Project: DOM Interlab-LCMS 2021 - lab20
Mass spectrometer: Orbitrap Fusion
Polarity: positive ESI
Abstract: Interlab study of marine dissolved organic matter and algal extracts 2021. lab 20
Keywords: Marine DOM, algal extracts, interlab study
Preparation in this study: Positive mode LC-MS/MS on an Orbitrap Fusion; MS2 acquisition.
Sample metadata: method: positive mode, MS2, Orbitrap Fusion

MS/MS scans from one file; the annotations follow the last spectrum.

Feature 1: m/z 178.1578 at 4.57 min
178.1573	100 precursor
133.1000	17 C10H13+ loss of C2H7N
162.1262	15 C11H16N+ loss of CH4
176.1418	9
120.0797	2 C8H10N+ loss of C4H10
136.1109	2 C9H14N+ loss of C3H6
134.0952	2 C9H12N+ loss of C3H8
135.0666	1
137.0777	1
148.1107	1 C10H14N+ loss of C2H6
Feature 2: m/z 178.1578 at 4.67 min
178.1574	100 precursor
133.1000	13 C10H13+ loss of C2H7N
162.1263	11 C11H16N+ loss of CH4
176.1418	7
120.0798	2 C8H10N+ loss of C4H10
136.1109	2 C9H14N+ loss of C3H6
134.0952	1 C9H12N+ loss of C3H8
121.0875	1
137.0777	1
148.1109	1 C10H14N+ loss of C2H6
Feature 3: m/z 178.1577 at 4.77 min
178.1574	100 precursor
133.1000	16 C10H13+ loss of C2H7N
162.1262	14 C11H16N+ loss of CH4
176.1418	8
120.0798	3 C8H10N+ loss of C4H10
136.1109	2 C9H14N+ loss of C3H6
134.0952	2 C9H12N+ loss of C3H8
148.1107	1 C10H14N+ loss of C2H6
137.0777	1
121.0876	1
Feature 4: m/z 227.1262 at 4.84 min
181.1206	100 C11H17O2+ loss of CH2O2
139.1105	36 C9H15O+ loss of C3H4O3
169.0842	19 C9H13O3+ loss of C3H6O
167.1051	17 C10H15O2+ loss of C2H4O2
149.0947	15 C10H13O+ loss of C2H6O3
121.1002	14 C9H13+ loss of C3H6O4
227.1257	12 precursor
123.0794	11 C8H11O+ loss of C4H8O3
151.0741	7 C9H11O2+ loss of C3H8O2
125.0949	6 C8H13O+ loss of C4H6O3
148.0328	5
154.1574	5
182.1522	4
Feature 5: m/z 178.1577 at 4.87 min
178.1574	100 precursor
133.1000	17 C10H13+ loss of C2H7N
162.1262	15 C11H16N+ loss of CH4
176.1418	9
120.0798	2 C8H10N+ loss of C4H10
136.1109	2 C9H14N+ loss of C3H6
134.0952	2 C9H12N+ loss of C3H8
137.0777	1
148.1108	1 C10H14N+ loss of C2H6
Feature 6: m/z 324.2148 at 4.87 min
306.2036	100 C18H28NO3+ loss of H2O
288.1931	33 C18H26NO2+ loss of 2 H2O
324.2137	11 precursor
Feature 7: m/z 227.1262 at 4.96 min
181.1206	100 C11H17O2+ loss of CH2O2
153.1260	77 C10H17O+ loss of C2H2O3
227.1254	60 precursor
163.1104	47 C11H15O+ loss of CH2O2 + H2O
135.1157	47 C10H15+ loss of C2H4O4
121.1003	42 C9H13+ loss of C3H6O4
149.0947	35 C10H13O+ loss of C2H6O3
191.1048	34 C12H15O2+ loss of 2 H2O
148.0376	32
209.1153	26 C12H17O3+ loss of H2O
145.0996	24 C11H13+ loss of CH6O4
148.0438	21
139.1104	20 C9H15O+ loss of C3H4O3
148.0249	20
Feature 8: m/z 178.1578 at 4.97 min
178.1574	100 precursor
133.1000	16 C10H13+ loss of C2H7N
162.1263	14 C11H16N+ loss of CH4
176.1418	8
120.0798	2 C8H10N+ loss of C4H10
136.1109	2 C9H14N+ loss of C3H6
134.0952	1 C9H12N+ loss of C3H8
137.0777	1
149.1186	1
148.1109	1 C10H14N+ loss of C2H6
135.1031	1
Feature 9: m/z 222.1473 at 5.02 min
222.1467	100 precursor
163.1102	91 C11H15O+ loss of C2H5NO
121.1001	37 C9H13+ loss of C4H7NO2
205.1205	27 C13H17O2+ loss of NH3
204.1727	24
120.0798	19 C8H10N+ loss of C5H10O2
149.0585	17 C9H9O2+ loss of C4H11N
180.1366	11 C11H18NO+ loss of C2H2O
176.1422	11 C12H18N+ loss of CH2O2
204.1366	8 C13H18NO+ loss of H2O
148.0366	7
204.0998	5
145.0998	5 C11H13+ loss of C2H7NO2
123.0791	5 C8H11O+ loss of C5H9NO
Feature 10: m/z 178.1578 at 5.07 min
178.1574	100 precursor
133.1000	15 C10H13+ loss of C2H7N
162.1263	14 C11H16N+ loss of CH4
176.1419	8
120.0798	2 C8H10N+ loss of C4H10
136.1109	2 C9H14N+ loss of C3H6
134.0952	1 C9H12N+ loss of C3H8
148.1109	1 C10H14N+ loss of C2H6
137.0777	1
Feature 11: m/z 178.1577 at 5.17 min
178.1573	100 precursor
133.1000	17 C10H13+ loss of C2H7N
162.1262	15 C11H16N+ loss of CH4
176.1418	9
120.0798	3 C8H10N+ loss of C4H10
136.1108	2 C9H14N+ loss of C3H6
134.0952	1 C9H12N+ loss of C3H8
148.1108	1 C10H14N+ loss of C2H6
137.0778	1
Feature 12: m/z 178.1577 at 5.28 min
178.1574	100 precursor
133.1000	18 C10H13+ loss of C2H7N
162.1262	16 C11H16N+ loss of CH4
176.1418	9
120.0798	3 C8H10N+ loss of C4H10
136.1109	2 C9H14N+ loss of C3H6
134.0952	2 C9H12N+ loss of C3H8
137.0777	1
148.1107	1 C10H14N+ loss of C2H6
Feature 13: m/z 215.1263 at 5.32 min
129.0899	100 C7H13O2+ loss of C4H6O2
155.1052	61 C9H15O2+ loss of C2H4O2
197.1154	14 C11H17O3+ loss of H2O
137.0949	13 C9H13O+ loss of C2H6O3
215.1241	8 precursor
123.0794	7 C8H11O+ loss of C3H8O3
165.0895	5 C10H13O2+ loss of CH6O2
Feature 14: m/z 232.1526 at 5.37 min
155.1052	100 C9H15O2+ loss of C2H7NO2
129.0898	95 C7H13O2+ loss of C4H9NO2
197.1154	34 C11H17O3+ loss of H2O + NH3
215.1256	30 C11H19O4+ loss of NH3
157.0843	12 C8H13O3+ loss of C3H9NO
140.0772	12
186.0895	10
168.0721	9
137.0948	8 C9H13O+ loss of C2H9NO3
139.0739	7 C8H11O2+ loss of C3H11NO2
186.1834	7
168.1727	6
165.0894	6 C10H13O2+ loss of CH9NO2
191.1047	5
Feature 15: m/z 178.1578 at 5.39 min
178.1573	100 precursor
133.1000	18 C10H13+ loss of C2H7N
162.1262	15 C11H16N+ loss of CH4
176.1418	9
120.0798	2 C8H10N+ loss of C4H10
136.1108	2 C9H14N+ loss of C3H6
134.0952	2 C9H12N+ loss of C3H8
137.0778	1
148.1108	1 C10H14N+ loss of C2H6
Feature 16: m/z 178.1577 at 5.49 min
178.1573	100 precursor
133.1000	19 C10H13+ loss of C2H7N
162.1262	16 C11H16N+ loss of CH4
176.1418	10
120.0798	3 C8H10N+ loss of C4H10
136.1109	2 C9H14N+ loss of C3H6
134.0952	2 C9H12N+ loss of C3H8
137.0776	1
148.1107	1 C10H14N+ loss of C2H6
Feature 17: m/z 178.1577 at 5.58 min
178.1574	100 precursor
133.1000	19 C10H13+ loss of C2H7N
162.1263	16 C11H16N+ loss of CH4
176.1419	9
120.0798	3 C8H10N+ loss of C4H10
136.1109	2 C9H14N+ loss of C3H6
134.0952	2 C9H12N+ loss of C3H8
148.1108	1 C10H14N+ loss of C2H6
137.0779	1
Feature 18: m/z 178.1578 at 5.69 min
178.1574	100 precursor
133.1000	18 C10H13+ loss of C2H7N
162.1263	16 C11H16N+ loss of CH4
176.1418	9
120.0798	3 C8H10N+ loss of C4H10
136.1109	2 C9H14N+ loss of C3H6
134.0952	2 C9H12N+ loss of C3H8
137.0778	1
148.1109	1 C10H14N+ loss of C2H6
Feature 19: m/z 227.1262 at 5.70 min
163.1102	100 C11H15O+ loss of CH2O2 + H2O
227.1258	98 precursor
167.1052	81 C10H15O2+ loss of C2H4O2
135.1156	61 C10H15+ loss of C2H4O4
195.0999	58 C11H15O3+ loss of CH4O
153.0896	47 C9H13O2+ loss of C3H6O2
145.0998	40 C11H13+ loss of CH6O4
121.1002	32 C9H13+ loss of C3H6O4
139.1106	27 C9H15O+ loss of C3H4O3
181.1206	24 C11H17O2+ loss of CH2O2
149.0946	22 C10H13O+ loss of C2H6O3
125.0949	19 C8H13O+ loss of C4H6O3
123.0791	16 C8H11O+ loss of C4H8O3
131.0843	14 C10H11+ loss of C2H8O4
Feature 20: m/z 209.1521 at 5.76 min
149.1312	100 C11H17+ loss of C2H4O2
191.1413	65 C13H19O+ loss of H2O
121.1002	38 C9H13+ loss of C4H8O2
173.1309	35 C13H17+ loss of 2 H2O
151.1104	29 C10H15O+ loss of C3H6O
133.1000	24 C10H13+ loss of C3H8O2
209.1517	22 precursor
135.0793	17 C9H11O+ loss of C4H10O
147.1156	16 C11H15+ loss of C2H6O2
127.1106	12 C8H15O+ loss of C5H6O
167.1416	8 C11H19O+ loss of C2H2O
123.1158	7 C9H15+ loss of C4H6O2
163.1467	6 C12H19+ loss of CH2O2
131.0844	6 C10H11+ loss of C3H10O2

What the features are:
1 (178.1578): Likely formula C12H19N ([M+H]+, ion C12H20N+). Likely class: Benzene and substituted derivatives. Confidence 0.98.
Chance of each structure for C12H19N [M+H]+: 2,6-Diisopropylaniline, CC(C)c1cccc(C(C)C)c1N, p=0.31; other, p=0.69
2 (178.1578): Likely formula C12H19N ([M+H]+, ion C12H20N+). Confidence 0.98.
Chance of each structure for C12H19N [M+H]+: 2,6-Diisopropylaniline, CC(C)c1cccc(C(C)C)c1N, p=0.31; other, p=0.69
3 (178.1577): Likely formula C12H19N ([M+H]+, ion C12H20N+).
Chance of each structure for C12H19N [M+H]+: 2,6-Diisopropylaniline, CC(C)c1cccc(C(C)C)c1N, p=0.31; other, p=0.69
4 (227.1262): Composition C12H19O4+; not identified further.
5 (178.1577): Likely formula C12H19N ([M+H]+, ion C12H20N+). Likely class: Benzene and substituted derivatives.
Chance of each structure for C12H19N [M+H]+: 2,6-Diisopropylaniline, CC(C)c1cccc(C(C)C)c1N, p=0.31; other, p=0.69
6 (324.2148): Likely formula C18H29NO4 ([M+H]+, ion C18H30NO4+). Confidence 0.99.
7 (227.1262): Likely formula C12H18O4 ([M+H]+, ion C12H19O4+). Confidence 0.92.
8 (178.1578): Likely formula C12H19N ([M+H]+, ion C12H20N+). Confidence 0.98.
Chance of each structure for C12H19N [M+H]+: 2,6-Diisopropylaniline, CC(C)c1cccc(C(C)C)c1N, p=0.31; other, p=0.69
9 (222.1473): Composition C13H20NO2+; not identified further. Confidence 0.99.
10 (178.1578): Likely formula C12H19N ([M+H]+, ion C12H20N+). Likely class: Benzene and substituted derivatives.
Chance of each structure for C12H19N [M+H]+: 2,6-Diisopropylaniline, CC(C)c1cccc(C(C)C)c1N, p=0.31; other, p=0.69
11 (178.1577): Likely formula C12H19N ([M+H]+, ion C12H20N+). Likely class: Benzene and substituted derivatives.
Chance of each structure for C12H19N [M+H]+: 2,6-Diisopropylaniline, CC(C)c1cccc(C(C)C)c1N, p=0.31; other, p=0.69
12 (178.1577): Likely formula C12H19N ([M+H]+, ion C12H20N+). Likely class: Benzene and substituted derivatives. Confidence 0.98.
Chance of each structure for C12H19N [M+H]+: 2,6-Diisopropylaniline, CC(C)c1cccc(C(C)C)c1N, p=0.31; other, p=0.69
13 (215.1263): Composition C11H19O4+; not identified further.
14 (232.1526): Composition C11H22NO4+; not identified further.
15 (178.1578): Composition C12H20N+; not identified further.
16 (178.1577): Likely formula C12H19N ([M+H]+, ion C12H20N+). Likely class: Benzene and substituted derivatives. Confidence 0.98.
Chance of each structure for C12H19N [M+H]+: 2,6-Diisopropylaniline, CC(C)c1cccc(C(C)C)c1N, p=0.31; other, p=0.69
17 (178.1577): Likely formula C12H19N ([M+H]+, ion C12H20N+). Likely class: Benzene and substituted derivatives. Confidence 0.98.
Chance of each structure for C12H19N [M+H]+: 2,6-Diisopropylaniline, CC(C)c1cccc(C(C)C)c1N, p=0.31; other, p=0.69
18 (178.1578): Composition C12H20N+; not identified further. Likely class: Benzene and substituted derivatives. Confidence 1.00.
19 (227.1262): Likely formula C12H18O4 ([M+H]+, ion C12H19O4+).
20 (209.1521): Composition C13H21O2+; not identified further.
